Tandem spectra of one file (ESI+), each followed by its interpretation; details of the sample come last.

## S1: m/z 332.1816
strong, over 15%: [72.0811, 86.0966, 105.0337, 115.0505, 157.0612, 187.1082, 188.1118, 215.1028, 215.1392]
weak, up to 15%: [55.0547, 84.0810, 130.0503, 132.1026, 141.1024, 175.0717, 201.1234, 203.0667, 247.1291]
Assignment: Ion C14H26N3O6+, likely [M+H]+ of C14H25N3O6; structure open. Observed at 73 s.
Annotated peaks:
  m/z 247.1291 C10H19N2O5+ (C4H7NO lost)
  m/z 215.1392 C10H19N2O3+ (C4H7NO3 lost)
  m/z 215.1028 C9H15N2O4+ (C5H11NO2 lost)
  m/z 203.0667 C7H11N2O5+ (C7H15NO lost)
  m/z 201.1234 C9H17N2O3+ (C5H9NO3 lost)
  m/z 187.1082 C8H15N2O3+ (C6H11NO3 lost)
  m/z 175.0717 C6H11N2O4+ (C8H15NO2 lost)
  m/z 157.0612 C6H9N2O3+ (C8H17NO3 lost)
  m/z 141.1024 C7H13N2O+ (C7H13NO5 lost)
  m/z 132.1026 C6H14NO2+
  m/z 130.0503 C5H8NO3+
  m/z 115.0505 C4H7N2O2+
  m/z 105.0337 C7H5O+
  m/z 86.0966 C5H12N+
  m/z 84.0810 C5H10N+
  m/z 72.0811 C4H10N+
  m/z 55.0547 C4H7+
Ranked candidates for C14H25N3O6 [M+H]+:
  Val-Asp-Val, CC(C)C(N)C(=O)NC(CC(=O)O)C(=O)NC(C(=O)O)C(C)C (5%)
  Asp-Val-Val, CC(C)C(NC(=O)C(NC(=O)C(N)CC(=O)O)C(C)C)C(=O)O (5%)
  other (90%)

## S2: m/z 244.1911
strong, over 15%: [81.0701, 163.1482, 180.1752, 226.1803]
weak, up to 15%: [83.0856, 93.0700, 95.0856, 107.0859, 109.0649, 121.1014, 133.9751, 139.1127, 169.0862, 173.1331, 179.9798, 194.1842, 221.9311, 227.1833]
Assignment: Formula C13H25NO3, ion [M+H]+. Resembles N-Undecanoylglycine (CCCCCCCCCCC(=O)NCC(=O)O) but not peak for peak; possibly an isomer. Chain isomers are possible. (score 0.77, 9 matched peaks). Observed at 504 s.
Annotated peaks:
  m/z 226.1803 C13H24NO2+ (H2O lost)
  m/z 180.1752 C12H22N+ (CH2O2 + H2O lost)
  m/z 173.1331 C13H17+ (H9NO3 lost)
  m/z 163.1482 C12H19+ (CH7NO3 lost)
  m/z 121.1014 C9H13+ (C4H13NO3 lost)
  m/z 107.0859 C8H11+ (C5H15NO3 lost)
  m/z 95.0856 C7H11+ (C6H15NO3 lost)
  m/z 83.0856 C6H11+ (C7H15NO3 lost)
  m/z 81.0701 C6H9+ (C7H17NO3 lost)

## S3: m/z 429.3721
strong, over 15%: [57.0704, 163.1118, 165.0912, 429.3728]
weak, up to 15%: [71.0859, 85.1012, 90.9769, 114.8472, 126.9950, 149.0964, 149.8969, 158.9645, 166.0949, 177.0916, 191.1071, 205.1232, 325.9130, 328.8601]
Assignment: Ion formula C29H49O2+; adduct and structure open. Class: Prenol lipids. Observed at 482 s.
Annotated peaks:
  m/z 429.3728 C29H49O2+ precursor
  m/z 205.1232 C13H17O2+
  m/z 191.1071 C12H15O2+
  m/z 177.0916 C11H13O2+
  m/z 165.0912 C10H13O2+
  m/z 163.1118 C11H15O+
  m/z 149.0964 C10H13O+
  m/z 85.1012 C6H13+
  m/z 71.0859 C5H11+
  m/z 57.0704 C4H9+
Ranked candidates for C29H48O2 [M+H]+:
  Cc1c(C)c2c(c(C)c1O)CCC(C)(C=CCC(C)CCCC(C)CCCC(C)C)O2 (26%)
  other (74%)

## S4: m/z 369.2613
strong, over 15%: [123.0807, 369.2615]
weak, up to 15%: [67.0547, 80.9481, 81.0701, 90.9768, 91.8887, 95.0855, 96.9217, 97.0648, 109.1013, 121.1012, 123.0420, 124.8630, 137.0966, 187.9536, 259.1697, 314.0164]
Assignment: Ion C19H38NaO5+, likely [M+Na]+ of C19H38O5; structure open. This ion alone may not settle the call. Observed at 262 s.
Annotated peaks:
  m/z 369.2615 C19H38NaO5+ precursor
  m/z 137.0966 C9H13O+
  m/z 123.0807 C8H11O+
  m/z 123.0420 C5H8NaO2+
  m/z 121.1012 C9H13+
  m/z 109.1013 C8H13+
  m/z 97.0648 C6H9O+
  m/z 95.0855 C7H11+
  m/z 81.0701 C6H9+
  m/z 67.0547 C5H7+

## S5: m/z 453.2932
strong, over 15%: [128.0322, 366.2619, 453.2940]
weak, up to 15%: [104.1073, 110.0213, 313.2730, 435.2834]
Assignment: Ion C22H42N2NaO6+, likely [M+Na]+ of C22H42N2O6; structure open. Observed at 320 s.
Annotated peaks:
  m/z 453.2940 C22H42N2NaO6+ precursor
  m/z 435.2834 C22H40N2NaO5+ (H2O lost)
  m/z 366.2619 C19H37NNaO4+ (C3H5NO2 lost)
  m/z 313.2730 C19H37O3+ (C3H5N2NaO3 lost)
  m/z 128.0322 C3H7NNaO3+
  m/z 110.0213 C3H5NNaO2+
  m/z 104.1073 C5H14NO+
Ranked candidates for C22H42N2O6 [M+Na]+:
  N-3-hydroxy-13-methyl-hexadecanoyl glycyl-serine, CC(C)CCCCCCCCCCCC(O)CC(=O)NCC(=O)NC(CO)C(=O)O (9%)
  CCCCCCCCCCCCCCCC(=O)NC(CO)C(=O)NC(CO)C(=O)O (in silico) (4%)
  other (87%)

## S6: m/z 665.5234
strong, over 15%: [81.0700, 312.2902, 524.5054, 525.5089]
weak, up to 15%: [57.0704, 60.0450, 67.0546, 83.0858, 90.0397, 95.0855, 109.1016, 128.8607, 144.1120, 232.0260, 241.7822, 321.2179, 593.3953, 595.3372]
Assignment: Ion C35H74N2O7P+, likely [M+H]+ of C35H73N2O7P; structure open. Observed at 499 s.
Annotated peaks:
  m/z 524.5054 C33H66NO3+ (C2H8NO4P lost)
  m/z 321.2179 C18H29N2O3+
  m/z 312.2902 C19H38NO2+
  m/z 109.1016 C8H13+
  m/z 95.0855 C7H11+
  m/z 83.0858 C6H11+
  m/z 81.0700 C6H9+
  m/z 67.0546 C5H7+
  m/z 60.0450 C2H6NO+
  m/z 57.0704 C4H9+

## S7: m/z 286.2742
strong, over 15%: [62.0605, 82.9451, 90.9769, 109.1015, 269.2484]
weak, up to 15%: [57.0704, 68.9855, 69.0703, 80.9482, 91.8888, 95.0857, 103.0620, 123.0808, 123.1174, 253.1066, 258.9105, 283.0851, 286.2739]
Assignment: [M+H]+ of NAE 15:0, C17H35NO2 (rule-based lipid annotation). Observed at 345 s.
Annotated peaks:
  m/z 286.2739 C17H36NO2+ precursor
  m/z 269.2484 C17H33O2+ (NH3 lost)
  m/z 123.1174 C9H15+ (C8H21NO2 lost)
  m/z 123.0808 C8H11O+ (C9H25NO lost)
  m/z 109.1015 C8H13+ (C9H23NO2 lost)
  m/z 95.0857 C7H11+ (C10H25NO2 lost)
  m/z 69.0703 C5H9+
  m/z 62.0605 C2H8NO+
  m/z 57.0704 C4H9+

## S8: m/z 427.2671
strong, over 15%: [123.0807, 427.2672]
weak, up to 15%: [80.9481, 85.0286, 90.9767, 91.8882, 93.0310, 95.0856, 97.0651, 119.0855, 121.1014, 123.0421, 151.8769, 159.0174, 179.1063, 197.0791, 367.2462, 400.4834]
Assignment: Ion C21H40NaO7+, likely [M+Na]+ of C21H40O7; structure open. This ion alone may not settle the call. Observed at 249 s.
Annotated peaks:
  m/z 427.2672 C21H40NaO7+ precursor
  m/z 367.2462 C19H36NaO5+ (C2H4O2 lost)
  m/z 197.0791 C8H14NaO4+
  m/z 179.1063 C11H15O2+
  m/z 123.0807 C8H11O+
  m/z 123.0421 C5H8NaO2+
  m/z 121.1014 C9H13+
  m/z 119.0855 C9H11+
  m/z 97.0651 C6H9O+
  m/z 95.0856 C7H11+
  m/z 93.0310 C4H6NaO+
  m/z 85.0286 C4H5O2+

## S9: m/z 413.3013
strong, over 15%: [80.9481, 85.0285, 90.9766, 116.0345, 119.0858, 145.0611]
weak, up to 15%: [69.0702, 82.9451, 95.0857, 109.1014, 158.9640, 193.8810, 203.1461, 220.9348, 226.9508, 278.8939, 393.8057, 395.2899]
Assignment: Ion formula C22H41N2O5+; adduct and structure open. This ion alone may not settle the call. Observed at 322 s.
Annotated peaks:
  m/z 395.2899 C22H39N2O4+ (H2O lost)
  m/z 145.0611 C5H9N2O3+
  m/z 119.0858 C9H11+
  m/z 116.0345 C4H6NO3+
  m/z 109.1014 C8H13+
  m/z 95.0857 C7H11+
  m/z 85.0285 C4H5O2+
  m/z 69.0702 C5H9+

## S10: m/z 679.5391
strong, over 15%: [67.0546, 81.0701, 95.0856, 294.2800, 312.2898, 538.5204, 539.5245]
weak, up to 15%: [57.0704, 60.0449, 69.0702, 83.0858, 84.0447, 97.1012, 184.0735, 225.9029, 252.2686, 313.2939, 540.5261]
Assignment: Ion formula C36H76N2O7P+; adduct and structure open. Observed at 385 s.
Annotated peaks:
  m/z 538.5204 C34H68NO3+ (C2H8NO4P lost)
  m/z 312.2898 C19H38NO2+
  m/z 294.2800 C19H36NO+
  m/z 252.2686 C17H34N+
  m/z 184.0735 C5H15NO4P+
  m/z 97.1012 C7H13+
  m/z 95.0856 C7H11+
  m/z 84.0447 C4H6NO+
  m/z 83.0858 C6H11+
  m/z 81.0701 C6H9+
  m/z 69.0702 C5H9+
  m/z 67.0546 C5H7+
  m/z 60.0449 C2H6NO+
  m/z 57.0704 C4H9+

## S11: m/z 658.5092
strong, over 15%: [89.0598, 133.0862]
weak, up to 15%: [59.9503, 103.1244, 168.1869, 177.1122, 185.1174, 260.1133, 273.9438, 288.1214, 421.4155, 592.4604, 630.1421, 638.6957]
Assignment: Ion C33H72NO11+, likely [M+NH4]+ of C33H68O11; structure open. Observed at 371 s.
Annotated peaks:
  m/z 260.1133 C11H18NO6+
  m/z 185.1174 C10H17O3+
  m/z 177.1122 C8H17O4+
  m/z 133.0862 C6H13O3+
  m/z 89.0598 C4H9O2+
Ranked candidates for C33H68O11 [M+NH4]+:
  C13-Alcohol-10-ethoxylate, CCCCCCCCCCCCCOCCOCCOCCOCCOCCOCCOCCOCCOCCOCCO (30%)
  CC(C)CCCCCCCCCCOCCOCCOCCOCCOCCOCCOCCOCCOCCOCCO (4%)
  other (66%)

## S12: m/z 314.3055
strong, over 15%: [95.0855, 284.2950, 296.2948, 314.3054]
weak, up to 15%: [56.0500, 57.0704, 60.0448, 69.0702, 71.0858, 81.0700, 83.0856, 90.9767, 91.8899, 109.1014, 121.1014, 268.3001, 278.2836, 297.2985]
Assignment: Ion formula C19H40NO2+; adduct and structure open. Observed at 311 s.
Annotated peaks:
  m/z 314.3054 C19H40NO2+ precursor
  m/z 296.2948 C19H38NO+ (H2O lost)
  m/z 284.2950 C18H38NO+ (CH2O lost)
  m/z 278.2836 C19H36N+ (2 H2O lost)
  m/z 268.3001 C18H38N+ (CH2O2 lost)
  m/z 121.1014 C9H13+ (C10H27NO2 lost)
  m/z 109.1014 C8H13+
  m/z 95.0855 C7H11+
  m/z 83.0856 C6H11+
  m/z 81.0700 C6H9+
  m/z 71.0858 C5H11+
  m/z 69.0702 C5H9+
  m/z 60.0448 C2H6NO+
  m/z 57.0704 C4H9+
  m/z 56.0500 C3H6N+
Ranked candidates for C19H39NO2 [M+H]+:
  2-amino-1-hydroxynonadecan-3-one, CCCCCCCCCCCCCCCCC(=O)C(N)CO (10%)
  other (90%)

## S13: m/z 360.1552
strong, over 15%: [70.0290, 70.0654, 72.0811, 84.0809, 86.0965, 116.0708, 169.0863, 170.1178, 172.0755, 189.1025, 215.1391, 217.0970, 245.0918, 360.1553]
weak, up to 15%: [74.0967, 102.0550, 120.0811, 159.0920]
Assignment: Ion formula C18H22N3O5+; adduct and structure open. This ion alone may not settle the call. Observed at 147 s.
Annotated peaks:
  m/z 360.1553 C18H22N3O5+ precursor
  m/z 245.0918 C13H13N2O3+ (C5H9NO2 lost)
  m/z 217.0970 C12H13N2O2+ (C6H9NO3 lost)
  m/z 189.1025 C11H13N2O+ (C7H9NO4 lost)
  m/z 172.0755 C11H10NO+ (C7H12N2O4 lost)
  m/z 170.1178 C9H16NO2+ (C9H6N2O3 lost)
  m/z 169.0863 C9H13O3+ (C9H9N3O2 lost)
  m/z 159.0920 C10H11N2+
  m/z 120.0811 C8H10N+
  m/z 116.0708 C5H10NO2+
  m/z 102.0550 C4H8NO2+
  m/z 86.0965 C5H12N+
  m/z 84.0809 C5H10N+
  m/z 74.0967 C4H12N+
  m/z 72.0811 C4H10N+
  m/z 70.0654 C4H8N+
  m/z 70.0290 C3H4NO+

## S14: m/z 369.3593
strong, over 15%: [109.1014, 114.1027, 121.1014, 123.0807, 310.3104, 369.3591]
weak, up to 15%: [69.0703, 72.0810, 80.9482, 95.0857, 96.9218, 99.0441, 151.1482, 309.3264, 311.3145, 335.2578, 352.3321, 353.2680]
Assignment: Ion C21H45N4O+, likely [M+H]+ of C21H44N4O; structure open. Observed at 308 s.
Annotated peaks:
  m/z 369.3591 C21H45N4O+ precursor
  m/z 352.3321 C21H42N3O+ (NH3 lost)
  m/z 310.3104 C20H40NO+ (CH5N3 lost)
  m/z 309.3264 C20H41N2+ (CH4N2O lost)
  m/z 151.1482 C11H19+
  m/z 123.0807 C8H11O+
  m/z 121.1014 C9H13+
  m/z 114.1027 C5H12N3+
  m/z 109.1014 C8H13+
  m/z 95.0857 C7H11+
  m/z 72.0810 C4H10N+
  m/z 69.0703 C5H9+

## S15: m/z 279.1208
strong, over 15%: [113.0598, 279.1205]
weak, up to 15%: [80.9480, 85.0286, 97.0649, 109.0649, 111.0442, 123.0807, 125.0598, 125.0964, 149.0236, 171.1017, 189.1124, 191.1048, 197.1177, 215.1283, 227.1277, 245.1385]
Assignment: Ion formula C13H20NaO5+; adduct and structure open. This ion alone may not settle the call. Observed at 174 s.
Annotated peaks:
  m/z 279.1205 C13H20NaO5+ precursor
  m/z 227.1277 C12H19O4+ (CHNaO lost)
  m/z 215.1283 C11H19O4+ (C2HNaO lost)
  m/z 197.1177 C11H17O3+ (C2H3NaO2 lost)
  m/z 191.1048 C10H16NaO2+ (C3H4O3 lost)
  m/z 189.1124 C9H17O4+ (C4H3NaO lost)
  m/z 171.1017 C9H15O3+ (C4H5NaO2 lost)
  m/z 149.0236 C8H5O3+ (C5H15NaO2 lost)
  m/z 125.0964 C8H13O+ (C5H7NaO4 lost)
  m/z 125.0598 C7H9O2+ (C6H11NaO3 lost)
  m/z 123.0807 C8H11O+ (C5H9NaO4 lost)
  m/z 113.0598 C6H9O2+ (C7H11NaO3 lost)
  m/z 111.0442 C6H7O2+ (C7H13NaO3 lost)
  m/z 109.0649 C7H9O+ (C6H11NaO4 lost)
  m/z 97.0649 C6H9O+ (C7H11NaO4 lost)
  m/z 85.0286 C4H5O2+ (C9H15NaO3 lost)

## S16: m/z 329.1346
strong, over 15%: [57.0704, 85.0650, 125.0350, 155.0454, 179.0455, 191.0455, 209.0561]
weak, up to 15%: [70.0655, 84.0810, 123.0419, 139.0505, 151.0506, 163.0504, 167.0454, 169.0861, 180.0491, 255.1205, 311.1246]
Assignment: Ion C14H21N2O7+, likely [M+H]+ of C14H20N2O7; structure open. Observed at 159 s.
Annotated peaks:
  m/z 311.1246 C14H19N2O6+ (H2O lost)
  m/z 209.0561 C9H9N2O4+ (C5H12O3 lost)
  m/z 179.0455 C8H7N2O3+ (C6H14O4 lost)
  m/z 169.0861 C9H13O3+ (C5H8N2O4 lost)
  m/z 167.0454 C7H7N2O3+ (C7H14O4 lost)
  m/z 163.0504 C8H7N2O2+ (C6H14O5 lost)
  m/z 155.0454 C6H7N2O3+ (C8H14O4 lost)
  m/z 151.0506 C7H7N2O2+ (C7H14O5 lost)
  m/z 139.0505 C6H7N2O2+ (C8H14O5 lost)
  m/z 125.0350 C5H5N2O2+
  m/z 85.0650 C5H9O+
  m/z 84.0810 C5H10N+
  m/z 70.0655 C4H8N+
  m/z 57.0704 C4H9+

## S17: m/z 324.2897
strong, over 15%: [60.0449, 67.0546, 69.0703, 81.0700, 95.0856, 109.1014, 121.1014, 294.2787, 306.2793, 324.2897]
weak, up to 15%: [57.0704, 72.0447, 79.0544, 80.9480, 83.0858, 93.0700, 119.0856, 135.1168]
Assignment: Ion formula C20H38NO2+; adduct and structure open. Observed at 294 s.
Annotated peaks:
  m/z 324.2897 C20H38NO2+ precursor
  m/z 306.2793 C20H36NO+ (H2O lost)
  m/z 294.2787 C19H36NO+ (CH2O lost)
  m/z 135.1168 C10H15+ (C10H23NO2 lost)
  m/z 121.1014 C9H13+
  m/z 119.0856 C9H11+
  m/z 109.1014 C8H13+
  m/z 95.0856 C7H11+
  m/z 93.0700 C7H9+
  m/z 83.0858 C6H11+
  m/z 81.0700 C6H9+
  m/z 79.0544 C6H7+
  m/z 72.0447 C3H6NO+
  m/z 69.0703 C5H9+
  m/z 67.0546 C5H7+
  m/z 60.0449 C2H6NO+
  m/z 57.0704 C4H9+
Ranked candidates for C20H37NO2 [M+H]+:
  2-amino-1-hydroxyicosa-11,14-dien-3-one, CCCCCC=CCC=CCCCCCCCC(=O)C(N)CO (16%)
  other (84%)

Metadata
Source: Mus musculus
Mass spectrometer: Q Exactive
Sample: material: feces; treatment: mono-colonized with Parabacteroides merdae
Study: Mono-Colonized GF Reporter Mice
Accession: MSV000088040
